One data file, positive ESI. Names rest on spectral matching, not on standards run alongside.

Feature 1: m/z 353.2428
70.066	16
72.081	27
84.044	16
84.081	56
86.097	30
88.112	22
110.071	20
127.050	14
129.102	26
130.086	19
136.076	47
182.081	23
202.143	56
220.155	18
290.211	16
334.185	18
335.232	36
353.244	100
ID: Composition C19H33N2O4+; not identified further. Confidence 0.91. RT 28 s.
Fragment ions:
353.244 C19H33N2O4+ (precursor)
335.232 C19H31N2O3+ (H2O lost)
290.211 C18H28NO2+ (CH5NO2 lost)
220.155 C10H22NO4+
202.143 C10H20NO3+
182.081 C9H12NO3+
136.076 C8H10NO+
130.086 C6H12NO2+
129.102 C6H13N2O+
127.050 C5H7N2O2+
88.112 C5H14N+
86.097 C5H12N+
84.081 C5H10N+
84.044 C4H6NO+
72.081 C4H10N+
70.066 C4H8N+

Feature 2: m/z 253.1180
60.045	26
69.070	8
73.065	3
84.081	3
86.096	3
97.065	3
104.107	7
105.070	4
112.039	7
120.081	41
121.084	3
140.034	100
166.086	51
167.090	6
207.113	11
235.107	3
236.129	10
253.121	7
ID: Likely formula C12H16N2O4 ([M+H]+, ion C12H17N2O4+). Likely class: Carboxylic acids and derivatives. Confidence 0.97. RT 53 s.
Fragment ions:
207.113 C11H15N2O2+ (CH2O2 lost)
166.086 C9H12NO2+ (C3H5NO2 lost)
140.034 C6H6NO3+
120.081 C8H10N+
112.039 C5H6NO2+
69.070 C5H9+
60.045 C2H6NO+

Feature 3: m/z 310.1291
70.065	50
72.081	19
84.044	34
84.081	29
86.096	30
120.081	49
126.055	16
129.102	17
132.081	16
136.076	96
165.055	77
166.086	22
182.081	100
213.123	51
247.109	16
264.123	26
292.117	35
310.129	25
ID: Composition C15H20NO6+; not identified further. Likely class: Carboxylic acids and derivatives. Confidence 0.99. RT 33 s.
Fragment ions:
310.129 C15H20NO6+ (precursor)
292.117 C15H18NO5+ (H2O lost)
264.123 C14H18NO4+ (CH2O2 lost)
182.081 C9H12NO3+
166.086 C9H12NO2+
165.055 C9H9O3+
136.076 C8H10NO+
132.081 C9H10N+
126.055 C6H8NO2+
120.081 C8H10N+
86.096 C5H12N+
84.081 C5H10N+
84.044 C4H6NO+
72.081 C4H10N+
70.065 C4H8N+

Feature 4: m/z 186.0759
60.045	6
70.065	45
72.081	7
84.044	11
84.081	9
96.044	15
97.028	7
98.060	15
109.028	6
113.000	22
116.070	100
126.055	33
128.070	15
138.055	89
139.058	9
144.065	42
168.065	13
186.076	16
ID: Composition C8H12NO4+; not identified further. Possibly formed in the source. Confidence 1.00. RT 21 s.
Fragment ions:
186.076 C8H12NO4+ (precursor)
168.065 C8H10NO3+ (H2O lost)
144.065 C6H10NO3+ (C2H2O lost)
138.055 C7H8NO2+ (CH4O2 lost)
128.070 C6H10NO2+ (C2H2O2 lost)
126.055 C6H8NO2+ (C2H4O2 lost)
116.070 C5H10NO2+ (C3H2O2 lost)
109.028 C6H5O2+ (C2H7NO2 lost)
98.060 C5H8NO+ (C3H4O3 lost)
97.028 C5H5O2+ (C3H7NO2 lost)
96.044 C5H6NO+ (C3H6O3 lost)
84.081 C5H10N+
84.044 C4H6NO+
72.081 C4H10N+
70.065 C4H8N+
60.045 C2H6NO+

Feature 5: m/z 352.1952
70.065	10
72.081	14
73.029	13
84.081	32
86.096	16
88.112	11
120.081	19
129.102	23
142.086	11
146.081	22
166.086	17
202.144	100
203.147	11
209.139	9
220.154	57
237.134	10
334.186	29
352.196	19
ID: Composition C15H30NO8+; not identified further. Confidence 0.96. RT 31 s.
Fragment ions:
352.196 C15H30NO8+ (precursor)
334.186 C15H28NO7+ (H2O lost)
237.134 C10H21O6+
220.154 C10H22NO4+
209.139 C9H21O5+
202.144 C10H20NO3+
166.086 C9H12NO2+
146.081 C6H12NO3+
142.086 C7H12NO2+
120.081 C8H10N+
88.112 C5H14N+
86.096 C5H12N+
84.081 C5H10N+
73.029 C3H5O2+
72.081 C4H10N+
70.065 C4H8N+

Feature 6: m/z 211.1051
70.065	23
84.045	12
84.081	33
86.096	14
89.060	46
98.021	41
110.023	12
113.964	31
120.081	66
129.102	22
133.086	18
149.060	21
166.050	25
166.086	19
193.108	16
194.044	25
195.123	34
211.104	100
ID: Likely formula C8H16N2O3 ([M+Na]+, ion C8H16N2NaO3+). Likely class: Carboxylic acids and derivatives. Confidence 0.91. RT 37 s.
Fragment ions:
211.104 C8H16N2NaO3+ (precursor)
133.086 C6H13O3+ (C2H3N2Na lost)
129.102 C6H13N2O+ (C2H3NaO2 lost)
120.081 C8H10N+ (H6NNaO3 lost)
110.023 C5H4NO2+
98.021 C2H5NNaO2+
89.060 C4H9O2+
86.096 C5H12N+
84.081 C5H10N+
84.045 C4H6NO+
70.065 C4H8N+

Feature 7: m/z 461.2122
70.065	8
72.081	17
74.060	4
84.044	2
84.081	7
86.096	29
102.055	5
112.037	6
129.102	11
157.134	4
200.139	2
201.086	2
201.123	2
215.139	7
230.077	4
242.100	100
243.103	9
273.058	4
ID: Composition C18H34N2NaO10+; not identified further. Confidence 0.92. RT 36 s.
Fragment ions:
242.100 C9H17NNaO5+
157.134 C8H17N2O+
129.102 C6H13N2O+
112.037 C3H7NNaO2+
102.055 C4H8NO2+
86.096 C5H12N+
84.081 C5H10N+
72.081 C4H10N+
70.065 C4H8N+

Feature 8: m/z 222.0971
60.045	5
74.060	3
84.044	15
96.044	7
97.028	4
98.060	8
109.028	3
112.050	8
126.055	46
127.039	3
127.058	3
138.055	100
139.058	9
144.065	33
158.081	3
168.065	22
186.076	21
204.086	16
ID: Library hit: N-acetylglucosamine; C8H15NO6; [M+H]+; CC(=O)NC1C(O)OC(CO)C(O)C1O. Alternative with the same formula: N-Acetyl-D-Mannosamine (CC(=O)NC(C=O)C(O)C(O)C(O)CO). Belongs to Organic oxygen compounds / Organooxygen compounds. RT 20 s.
Fragment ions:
204.086 C8H14NO5+ (H2O lost)
186.076 C8H12NO4+ (2 H2O lost)
168.065 C8H10NO3+ (3 H2O lost)
144.065 C6H10NO3+ (C2H6O3 lost)
138.055 C7H8NO2+ (CH8O4 lost)
127.039 C6H7O3+ (C2H9NO3 lost)
126.055 C6H8NO2+ (C2H8O4 lost)
109.028 C6H5O2+
98.060 C5H8NO+
97.028 C5H5O2+
96.044 C5H6NO+
84.044 C4H6NO+
60.045 C2H6NO+

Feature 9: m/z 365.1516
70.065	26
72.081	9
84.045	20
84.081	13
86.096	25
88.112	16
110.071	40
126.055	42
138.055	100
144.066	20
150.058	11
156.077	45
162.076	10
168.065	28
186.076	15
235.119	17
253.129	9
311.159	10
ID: Likely formula C14H24N2O9 ([M+H]+, ion C14H25N2O9+). Likely class: Organooxygen compounds. Confidence 0.94. RT 28 s.
Fragment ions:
253.129 C10H21O7+
235.119 C10H19O6+
186.076 C8H12NO4+
168.065 C8H10NO3+
162.076 C6H12NO4+
144.066 C6H10NO3+
138.055 C7H8NO2+
126.055 C6H8NO2+
88.112 C5H14N+
86.096 C5H12N+
84.081 C5H10N+
84.045 C4H6NO+
72.081 C4H10N+
70.065 C4H8N+

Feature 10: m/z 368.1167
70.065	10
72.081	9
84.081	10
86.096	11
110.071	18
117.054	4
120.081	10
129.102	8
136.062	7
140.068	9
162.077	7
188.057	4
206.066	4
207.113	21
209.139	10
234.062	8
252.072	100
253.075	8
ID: Likely formula C14H17N5O7 ([M+H]+, ion C14H18N5O7+). Likely class: Purine nucleosides. Confidence 0.93. RT 47 s.
Fragment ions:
252.072 C9H10N5O4+
207.113 C11H15N2O2+
162.077 C7H8N5+
129.102 C6H13N2O+
120.081 C8H10N+
117.054 C5H9O3+
110.071 C5H8N3+
86.096 C5H12N+
84.081 C5H10N+
72.081 C4H10N+
70.065 C4H8N+
Structure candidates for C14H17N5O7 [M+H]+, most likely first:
O=C(O)CC(Nc1ncnc2c1ncn2C1CC(O)C(CO)O1)C(=O)O (in silico): 0.21
none of these: 0.79

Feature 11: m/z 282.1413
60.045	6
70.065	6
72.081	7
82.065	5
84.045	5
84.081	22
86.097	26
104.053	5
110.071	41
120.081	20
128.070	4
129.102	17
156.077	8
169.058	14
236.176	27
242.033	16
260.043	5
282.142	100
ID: Likely formula C11H21N3O4 ([M+Na]+, ion C11H21N3NaO4+). Likely class: Carboxylic acids and derivatives. This ion alone may not settle the call. Confidence 0.92. RT 49 s.
Fragment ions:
282.142 C11H21N3NaO4+ (precursor)
169.058 C5H10N2NaO3+
156.077 C6H10N3O2+
129.102 C6H13N2O+
128.070 C6H10NO2+
120.081 C8H10N+
110.071 C5H8N3+
86.097 C5H12N+
84.081 C5H10N+
84.045 C4H6NO+
82.065 C5H8N+
72.081 C4H10N+
70.065 C4H8N+
60.045 C2H6NO+

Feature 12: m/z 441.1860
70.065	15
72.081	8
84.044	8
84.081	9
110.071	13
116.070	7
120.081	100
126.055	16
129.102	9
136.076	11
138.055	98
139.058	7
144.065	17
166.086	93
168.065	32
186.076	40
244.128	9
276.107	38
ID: Likely formula C20H28N2O9 ([M+H]+, ion C20H29N2O9+). Confidence 0.96. RT 33 s.
Fragment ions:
276.107 C11H18NO7+
186.076 C8H12NO4+
168.065 C8H10NO3+
166.086 C9H12NO2+
144.065 C6H10NO3+
138.055 C7H8NO2+
136.076 C8H10NO+
129.102 C6H13N2O+
126.055 C6H8NO2+
120.081 C8H10N+
116.070 C5H10NO2+
84.081 C5H10N+
84.044 C4H6NO+
72.081 C4H10N+
70.065 C4H8N+

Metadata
Organism: Mus musculus
Acquired on: Q Exactive
Preparation in this study: Fecal extracts; Kinetex C18 UHPLC, 9 min gradient water/acetonitrile with 0.1% formic acid; Q Exactive positive mode data-dependent MS/MS, MS1 150-1500 m/z.
Method: C18 UHPLC, Q Exactive, positive mode
Material: feces
Strain: C57BL/6N
Title: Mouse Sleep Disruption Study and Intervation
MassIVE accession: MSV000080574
